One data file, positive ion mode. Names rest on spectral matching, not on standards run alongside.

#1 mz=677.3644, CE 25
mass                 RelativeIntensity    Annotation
677.3643             100                  C36H49N6O7+ (precursor)
70.0656              71                   C4H8N+
376.2223             64                   C20H30N3O4+
183.1489             50                   C10H19N2O+
155.0812             28                   C7H11N2O2+
127.0865             20                   C6H11N2O+
211.1437             18                   C11H19N2O2+
512.2858             15                   C27H38N5O5+
86.0968              11                   C5H12N+
217.1331             10                   C13H17N2O+
284.1388             9                    C16H18N3O2+
523.2910             8                    C29H39N4O5+
120.0807             8                    C8H10N+
229.1543             7                    C11H21N2O3+
302.1494             5                    C16H20N3O3+
279.1695             4                    C15H23N2O3+
399.2013             4                    C21H27N4O4+
484.2912             4                    C26H38N5O4+
263.1382             4                    C14H19N2O3+
245.1282             4                    C14H17N2O2+
659.3508             3
507.2590             3                    C28H35N4O5+
Identity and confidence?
Ion C36H49N6O7+, likely [M+H]+ of C36H48N6O7; structure open. Likely class: Polypeptides.

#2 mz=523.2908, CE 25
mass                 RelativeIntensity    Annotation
263.1385             100                  C14H19N2O3+
70.0656              68                   C4H8N+
86.0968              11                   C5H12N+
120.0808             11                   C8H10N+
233.1645             5                    C14H21N2O+
Best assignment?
Composition C29H39N4O5+; not identified further.

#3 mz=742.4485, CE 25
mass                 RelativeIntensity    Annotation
742.4481             100                  C38H60N7O8+ (precursor)
183.1489             35                   C10H19N2O+
70.0656              33                   C4H8N+
211.1437             26                   C11H19N2O2+
441.3062             25                   C22H41N4O5+
625.3694             22                   C33H49N6O6+
155.0812             21                   C7H11N2O2+
127.0865             13                   C6H11N2O+
86.0968              13                   C5H12N+
284.1388             9                    C16H18N3O2+
512.2855             7                    C27H38N5O5+
217.1331             6                    C13H17N2O+
120.0808             5                    C8H10N+
231.1699             5                    C11H23N2O3+
245.1282             5                    C14H17N2O2+
223.1434             4                    C12H19N2O2+
302.1493             4                    C16H20N3O3+
324.2275             3                    C17H30N3O3+
399.2011             3                    C20H31O8+
371.2065             3
724.4355             3
484.2885             3                    C21H38N7O6+
Best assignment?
Ion C38H60N7O8+, likely [M+H]+ of C38H59N7O8; structure open. Likely class: Polypeptides.
Structure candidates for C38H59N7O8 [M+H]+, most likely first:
  CCC(C)C(NC(=O)C(NC(=O)C1CCCN1C(=O)C(Cc1ccccc1)NC(=O)C1CCCN1C(=O)CN)C(C)CC)C(=O)NC(C(=O)O)C(C)C (48%)
  CCC(C)C(NC(=O)C1CCCN1C(=O)C(Cc1ccccc1)NC(=O)C1CCCN1C(=O)CN)C(=O)NC(CC(C)C)C(=O)NC(C(=O)O)C(C)C (12%)
  none of these (40%)

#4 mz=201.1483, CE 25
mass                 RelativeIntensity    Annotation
147.1166             100                  C11H15+ (3 H2O lost)
123.1169             84                   C9H15+ (C2H6O3 lost)
81.0703              51                   C6H9+
165.1272             49                   C11H17O+ (2 H2O lost)
121.1012             29                   C9H13+ (C2H8O3 lost)
105.0701             26                   C8H9+ (C3H12O3 lost)
119.0856             17                   C9H11+ (C2H10O3 lost)
83.0860              16                   C6H11+
107.0858             13                   C8H11+ (C3H10O3 lost)
69.0704              13                   C5H9+
95.0859              12                   C7H11+
67.0548              11                   C5H7+
91.0545              8                    C7H7+
93.0702              8                    C7H9+
74.0606              8
55.0548              8                    C4H7+
109.0649             6                    C7H9O+ (C4H12O2 lost)
127.0754             6                    C7H11O2+ (C4H10O lost)
137.1323             6                    C10H17+ (CH2O2 + H2O lost)
71.0497              5                    C4H7O+
83.0495              5                    C5H7O+
85.0652              5                    C5H9O+
What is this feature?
Ion C11H21O3+, likely [M+H]+ of C11H20O3; structure open.

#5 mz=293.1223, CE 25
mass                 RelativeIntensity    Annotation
85.0288              100                  C4H5O2+
129.0545             46                   C6H9O3+
71.0497              27                   C4H7O+
147.0649             24                   C6H11O4+
111.0441             22                   C6H7O2+
153.0543             21                   C8H9O3+
83.0495              18                   C5H7O+
149.0230             17                   C8H5O3+
239.0910             17                   C12H15O5+ (3 H2O lost)
293.1247             15                   C12H21O8+ (precursor)
171.0649             15                   C8H11O4+
275.1118             13                   C12H19O7+ (H2O lost)
293.1219             13                   C12H21O8+ (precursor)
75.0445              12                   C3H7O2+
201.0753             10                   C9H13O5+ (C3H8O3 lost)
257.1013             10                   C12H17O6+ (2 H2O lost)
71.0860              7                    C5H11+
69.0339              7                    C4H5O+
113.0596             6                    C6H9O2+
96.8845              6
57.0341              6                    C3H5O+
101.0598             5                    C5H9O2+
Identity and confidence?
Composition C12H21O8+; not identified further.

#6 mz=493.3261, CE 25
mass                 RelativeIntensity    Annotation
493.3262             100                  C27H45N2O6+ (precursor)
306.2420             16                   C19H32NO2+
443.2892             14                   C26H39N2O4+ (CH6O2 lost)
461.2998             11                   C26H41N2O5+ (CH4O lost)
288.2314             10                   C19H30NO+
94.0654              10                   C6H8N+
86.0968              7                    C5H12N+
475.3158             6                    C27H43N2O5+ (H2O lost)
246.2210             5                    C17H28N+
216.1742             4                    C15H22N+
338.2685             4                    C20H36NO3+
262.2160             3                    C17H28NO+
425.2795             3                    C26H37N2O3+ (CH8O3 lost)
70.0656              3                    C4H8N+
320.2579             2                    C20H34NO2+
85.0651              2                    C5H9O+
120.0807             2                    C8H10N+
96.0445              2                    C5H6NO+
72.0813              2                    C4H10N+
80.0499              2                    C5H6N+
397.7004             2
244.2058             1                    C17H26N+
Annotation?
Ion formula probably C27H45N2O6+.

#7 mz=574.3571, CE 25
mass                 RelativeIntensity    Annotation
574.3568             100                  C28H49N5NaO6+ (precursor)
461.2725             30                   C22H38N4NaO5+
364.2198             8
70.0649              4                    C4H8N+
318.2144             3                    C16H29N3NaO2+
460.2883             2                    C22H39N5NaO4+
251.1361             1                    C11H20N2NaO3+
346.2095             1                    C17H29N3NaO3+
86.0967              1
What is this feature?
Ion C28H49N5NaO6+, likely [M+Na]+ of C28H49N5O6; structure open.
Structure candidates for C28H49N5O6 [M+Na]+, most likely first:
  CCC(C)C(N)C(=O)N1CCCC1C(=O)NC(C(=O)N1CCCC1C(=O)NC(C(=O)O)C(C)CC)C(C)CC (in silico) (14%)
  CC(C)CC(N)C(=O)N1CCCC1C(=O)NC(CC(C)C)C(=O)N1CCCC1C(=O)NC(CC(C)C)C(=O)O (7%)
  none of these (79%)

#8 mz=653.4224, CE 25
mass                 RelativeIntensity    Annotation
653.4224             100                  C32H57N6O8+ (precursor)
183.1489             45                   C10H19N2O+
70.0656              43                   C4H8N+
211.1438             35                   C11H19N2O2+
330.2014             18                   C15H28N3O5+
86.0968              16                   C5H12N+
312.1908             4                    C15H26N3O4+
306.2170             4                    C17H28N3O2+
233.1489             3                    C10H21N2O4+
324.2269             3
215.1389             3                    C10H19N2O3+
443.2863             2                    C21H39N4O6+
534.3646             2                    C28H48N5O5+
308.1965             2
421.2804             1
What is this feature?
Ion C32H57N6O8+, likely [M+H]+ of C32H56N6O8; structure open. Likely class: Polypeptides.

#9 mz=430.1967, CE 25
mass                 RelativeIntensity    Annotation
120.0444             100                  C7H6NO+
210.1485             14                   C12H20NO2+
162.0546             14                   C9H8NO2+
134.0600             10                   C8H8NO+
283.1072             8                    C16H15N2O3+
167.0814             8                    C8H11N2O2+
252.0638             8
122.0600             7                    C7H8NO+
245.0913             6                    C13H13N2O3+
293.1861             6                    C16H25N2O3+
311.1022             6                    C17H15N2O4+
102.0551             6                    C4H8NO2+
127.1117             6                    C8H15O+
70.0655              5                    C4H8N+
224.0695             5                    C14H10NO2+
86.0966              4                    C5H12N+
84.0810              3
Best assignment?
Formula only (level 4): C22H27N3O6, [M+H]+.

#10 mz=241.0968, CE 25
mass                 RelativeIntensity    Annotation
241.0966             100                  C14H13N2O2+ (precursor)
211.0862             62                   C13H11N2O+ (CH2O lost)
223.0861             40                   C14H11N2O+ (H2O lost)
185.0706             8                    C11H9N2O+ (C3H4O lost)
213.0655             3                    C12H9N2O2+ (C2H4 lost)
What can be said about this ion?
Ion C14H13N2O2+, likely [M+H]+ of C14H12N2O2; structure open.
Structure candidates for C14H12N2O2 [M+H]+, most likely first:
  3-hydroxy-1-(9H-pyrido[3,4-b]indol-1-yl)propan-1-one, O=C(CCO)c1nccc2c1[nH]c1ccccc12 (in silico) (21%)
  none of these (79%)

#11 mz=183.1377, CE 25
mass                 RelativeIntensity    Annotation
123.1168             100                  C9H15+ (C2H4O2 lost)
147.1166             45                   C11H15+ (2 H2O lost)
81.0703              31                   C6H9+
165.1272             26                   C11H17O+ (H2O lost)
121.1012             21                   C9H13+ (C2H6O2 lost)
105.0701             12                   C8H9+ (C3H10O2 lost)
119.0856             9                    C9H11+ (C2H8O2 lost)
67.0548              8                    C5H7+
95.0858              8                    C7H11+ (C4H8O2 lost)
69.0704              7                    C5H9+
107.0857             7                    C8H11+ (C3H8O2 lost)
183.1376             5                    C11H19O2+ (precursor)
137.1323             5                    C10H17+ (CH2O2 lost)
83.0859              5                    C6H11+
55.0549              5                    C4H7+
91.0546              4
93.0702              4
85.0652              3
Identity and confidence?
Composition C11H19O2+; not identified further.

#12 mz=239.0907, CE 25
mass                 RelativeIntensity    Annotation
83.0495              100                  C5H7O+
239.0914             27                   C12H15O5+ (precursor)
111.0441             26                   C6H7O2+
153.0543             25                   C8H9O3+ (C4H6O2 lost)
95.0494              21                   C6H7O+
157.0492             15                   C7H9O4+ (C5H6O lost)
127.0388             13                   C6H7O3+
113.0597             13                   C6H9O2+
99.0442              12                   C5H7O2+
69.0340              10                   C4H5O+
55.0548              10                   C4H7+
67.0548              9                    C5H7+
85.0288              8                    C4H5O2+
121.0648             7                    C8H9O+
97.0650              6                    C6H9O+
151.0751             5                    C9H11O2+ (C3H4O3 lost)
71.0497              5                    C4H7O+
221.0804             4                    C12H13O4+ (H2O lost)
57.0341              4                    C3H5O+
137.0596             4                    C8H9O2+
109.0648             4
135.0439             3
Annotation?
Composition C12H15O5+; not identified further.

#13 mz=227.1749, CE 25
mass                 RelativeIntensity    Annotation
86.0968              100                  C5H12N+
227.1749             57                   C12H23N2O2+ (precursor)
154.1587             22                   C10H20N+ (C2H3NO2 lost)
182.1537             18                   C11H20NO+ (CH3NO lost)
199.1801             18                   C11H23N2O+ (CO lost)
114.0914             13                   C6H12NO+
Identity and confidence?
Composition C12H23N2O2+; not identified further. Likely class: Carboxylic acids and derivatives.

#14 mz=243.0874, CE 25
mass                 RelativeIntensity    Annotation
243.0872             100                  C12H11N4O2+ (precursor)
216.0764             11                   C11H10N3O2+ (HCN lost)
172.0866             8                    C10H10N3+ (C2HNO2 lost)
200.0817             3                    C11H10N3O+ (HNCO lost)
190.0968             1
198.0649             1
218.0921             1
Best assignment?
C12H10N4O2, seen as [M+H]+. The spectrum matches lumichrome, Cc1cc2nc3[nH]c(=O)[nH]c(=O)c3nc2cc1C (MSI level 2). Compound class: Pteridines and derivatives.

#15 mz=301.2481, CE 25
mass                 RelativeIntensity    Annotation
301.2479             100                  C16H33N2O3+ (precursor)
84.0811              59                   C5H10N+
129.1021             49                   C6H13N2O+
130.0861             29                   C6H12NO2+
147.1125             22                   C6H15N2O2+
71.0860              5                    C5H11+
283.2370             5                    C16H31N2O2+ (H2O lost)
238.2158             4                    C15H28NO+ (CH5NO2 lost)
85.1014              3                    C6H13+
57.0705              3                    C4H9+
95.0856              3                    C7H11+
81.0703              2                    C6H9+
284.2201             2
265.2258             2
What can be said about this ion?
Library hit: Lys-C10:0; C16H32N2O3; [M+H]+; CCCCCCCCCC(=O)NC(CCCCN)C(=O)O. The isomer C10:0 N-Acyl Lysine (CCCCCCCCCC(=O)NCCCCC(N)C(=O)O) fits about as well.

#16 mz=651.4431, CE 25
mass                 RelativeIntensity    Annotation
651.4426             100                  C33H59N6O7+ (precursor)
70.0657              49                   C4H8N+
183.1489             33                   C10H19N2O+
211.1437             27                   C11H19N2O2+
328.2223             18                   C16H30N3O4+
86.0968              16                   C5H12N+
229.1543             6                    C11H21N2O3+
231.1700             4                    C11H23N2O3+
324.2270             4
439.2899             3
423.2959             3                    C22H39N4O4+
441.3056             3
306.2168             3                    C17H28N3O2+
310.2118             2
534.3661             2
217.1160             2
312.1908             2
421.2799             2
Best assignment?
Ion C33H59N6O7+, likely [M+H]+ of C33H58N6O7; structure open.

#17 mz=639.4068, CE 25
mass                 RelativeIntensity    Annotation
639.4070             100                  C31H55N6O8+ (precursor)
70.0656              41                   C4H8N+
183.1489             35                   C10H19N2O+
211.1437             29                   C11H19N2O2+
316.1862             19                   C14H26N3O5+
86.0968              14                   C5H12N+
71.0459              5
219.1336             3                    C9H19N2O4+
306.2165             3
324.2278             3                    C17H30N3O3+
429.2699             3                    C20H37N4O6+
534.3645             2                    C28H48N5O5+
126.0548             2
298.1759             2
421.2807             2
71.0416              1
526.3259             1
98.0603              1
Identity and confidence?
Ion C31H55N6O8+, likely [M+H]+ of C31H54N6O8; structure open. Likely class: Polypeptides.

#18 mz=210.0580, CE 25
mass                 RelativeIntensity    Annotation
178.0317             100                  C9H8NOS+ (CH4O lost)
210.0578             95                   C10H12NO2S+ (precursor)
162.0546             19                   C9H8NO2+ (CH4S lost)
150.0910             17                   C9H12NO+ (COS lost)
119.0491             13                   C8H7O+ (C2H5NOS lost)
91.0545              9                    C7H7+
135.0676             8
153.0367             7                    C8H9OS+ (C2H3NO lost)
120.0568             5
74.9903              4                    C2H3OS+
121.0647             3
What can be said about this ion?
Composition C10H12NO2S+; not identified further.

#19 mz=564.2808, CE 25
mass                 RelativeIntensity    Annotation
263.1384             100                  C14H19N2O3+
70.0656              75                   C4H8N+
564.2802             40                   C30H38N5O6+ (precursor)
155.0812             28                   C7H11N2O2+
127.0865             23                   C6H11N2O+
410.2066             10                   C23H28N3O4+
302.1492             9                    C16H20N3O3+
120.0807             9                    C8H10N+
399.2021             4
284.1391             4
217.1332             3
Best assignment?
Ion C30H38N5O6+, likely [M+H]+ of C30H37N5O6; structure open. Likely class: Polypeptides.
Structure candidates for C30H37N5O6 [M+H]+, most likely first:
  NCC(=O)N1CCCC1C(=O)NC(Cc1ccccc1)C(=O)N1CCCC1C(=O)NC(Cc1ccccc1)C(=O)O (in silico) (22%)
  none of these (78%)

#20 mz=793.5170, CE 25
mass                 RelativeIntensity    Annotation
793.5184             100                  C39H69N8O9+ (precursor)
211.1437             29                   C11H19N2O2+
70.0656              24                   C4H8N+
183.1488             19                   C10H19N2O+
86.0967              10                   C5H12N+
147.0761             9                    C5H11N2O3+
470.2962             7                    C22H40N5O6+
260.1598             7                    C11H22N3O4+
324.2272             5                    C17H30N3O3+
647.4488             4                    C34H59N6O6+
306.2164             3
308.1957             2
421.2797             2
130.0493             1                    C5H8NO3+
229.1541             1                    C11H21N2O3+
534.3636             1
227.1752             1
244.1289             1
251.2102             1
84.0807              1
What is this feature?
Ion C39H69N8O9+, likely [M+H]+ of C39H68N8O9; structure open. Likely class: Polypeptides.

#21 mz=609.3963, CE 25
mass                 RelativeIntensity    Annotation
609.3981             100                  C30H53N6O7+ (precursor)
70.0657              59                   C4H8N+
183.1490             45                   C10H19N2O+
211.1438             34                   C11H19N2O2+
286.1756             32                   C13H24N3O4+
86.0968              16                   C5H12N+
189.1232             5                    C8H17N2O3+
399.2596             4                    C19H35N4O5+
324.2279             4                    C17H30N3O3+
306.2167             4                    C17H28N3O2+
244.1647             2
126.0551             2
155.0811             2
What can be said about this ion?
Ion C30H53N6O7+, likely [M+H]+ of C30H52N6O7; structure open. Likely class: Polypeptides.

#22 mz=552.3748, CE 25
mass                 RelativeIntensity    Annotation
552.3749             100                  C28H50N5O6+ (precursor)
70.0657              75                   C4H8N+
229.1544             68                   C11H21N2O3+
183.1490             29                   C10H19N2O+
211.1439             28                   C11H19N2O2+
86.0968              24                   C5H12N+
324.2278             12                   C17H30N3O3+
342.2386             7                    C17H32N3O4+
439.2909             4                    C22H39N4O5+
126.0548             3                    C6H8NO2+
306.2174             3
98.0604              3
Identity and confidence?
Ion C28H50N5O6+, likely [M+H]+ of C28H49N5O6; structure open. Likely class: Carboxylic acids and derivatives.
Structure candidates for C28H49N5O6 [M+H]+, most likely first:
  CC(C)CC(N)C(=O)N1CCCC1C(=O)NC(CC(C)C)C(=O)N1CCCC1C(=O)NC(CC(C)C)C(=O)O (22%)
  CCC(C)C(N)C(=O)N1CCCC1C(=O)NC(C(=O)N1CCCC1C(=O)NC(C(=O)O)C(C)CC)C(C)CC (in silico) (14%)
  none of these (64%)

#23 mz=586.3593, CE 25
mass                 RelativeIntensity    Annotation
586.3588             100                  C31H48N5O6+ (precursor)
70.0656              54                   C4H8N+
263.1384             48                   C14H19N2O3+
183.1489             18                   C10H19N2O+
211.1437             17                   C11H19N2O2+
86.0968              14                   C5H12N+
324.2275             10                   C17H30N3O3+
376.2220             7                    C20H30N3O4+
473.2752             3                    C25H37N4O5+
126.0548             2
306.2168             2
Identity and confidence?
Ion C31H48N5O6+, likely [M+H]+ of C31H47N5O6; structure open.
Structure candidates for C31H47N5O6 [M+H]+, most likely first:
  CC(C)CC(N)C(=O)N1CCCC1C(=O)NC(CC(C)C)C(=O)N1CCCC1C(=O)NC(Cc1ccccc1)C(=O)O (27%)
  CCC(C)C(NC(=O)C1CCCN1C(=O)C(N)CC(C)C)C(=O)N1CCCC1C(=O)NC(Cc1ccccc1)C(=O)O (in silico) (6%)
  CCC(C)C(N)C(=O)N1CCCC1C(=O)NC(CC(C)C)C(=O)N1CCCC1C(=O)NC(Cc1ccccc1)C(=O)O (in silico) (3%)
  none of these (64%)

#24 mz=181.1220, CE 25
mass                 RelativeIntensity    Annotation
181.1219             100                  C11H17O2+ (precursor)
135.1167             21                   C10H15+ (CH2O2 lost)
163.1114             18                   C11H15O+ (H2O lost)
107.0856             8                    C8H11+ (C3H6O2 lost)
121.1012             7                    C9H13+ (C2H4O2 lost)
95.0858              6                    C7H11+ (C4H6O2 lost)
93.0702              5                    C7H9+ (C4H8O2 lost)
145.1009             4                    C11H13+ (2 H2O lost)
139.0751             4                    C8H11O2+ (C3H6 lost)
71.0497              3
81.0703              2                    C6H9+
123.0805             2                    C8H11O+ (C3H6O lost)
149.0232             2
125.0595             2                    C7H9O2+ (C4H8 lost)
163.0388             2
119.0858             1                    C9H11+ (C2H6O2 lost)
121.0646             1                    C8H9O+ (C3H8O lost)
79.0545              1                    C6H7+
153.1269             1                    C10H17O+ (CO lost)
137.1323             1                    C10H17+ (CO2 lost)
109.1012             1                    C8H13+ (C3H4O2 lost)
59.0498              1                    C3H7O+
Identity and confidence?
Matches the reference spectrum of Dihydroactinidiolide. Formula C11H16O2, ion [M+H]+, structure CC1(C)CCCC2(C)OC(=O)C=C12. Isomers are not excluded. Compound class: Organoheterocyclic compounds / Benzofurans.

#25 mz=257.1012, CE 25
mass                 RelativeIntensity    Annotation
83.0495              100                  C5H7O+
153.0543             76                   C8H9O3+
111.0441             60                   C6H7O2+
85.0287              25                   C4H5O2+
239.0909             23                   C12H15O5+ (H2O lost)
257.1015             20                   C12H17O6+ (precursor)
95.0494              19                   C6H7O+
69.0340              16                   C4H5O+
99.0442              11                   C5H7O2+
121.0646             11                   C8H9O+
113.0597             10                   C6H9O2+
129.0545             9                    C6H9O3+
71.0497              8                    C4H7O+
101.0600             8                    C5H9O2+
55.0549              7                    C4H7+
157.0490             7                    C7H9O4+
57.0341              7                    C3H5O+
137.0594             6                    C8H9O2+
151.0753             6                    C9H11O2+
179.0703             6                    C10H11O3+ (C2H6O3 lost)
123.0440             5                    C7H7O2+
109.0648             5                    C7H9O+
Identity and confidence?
Composition C12H17O6+; not identified further. Another ion of the same compound would help confirm this.
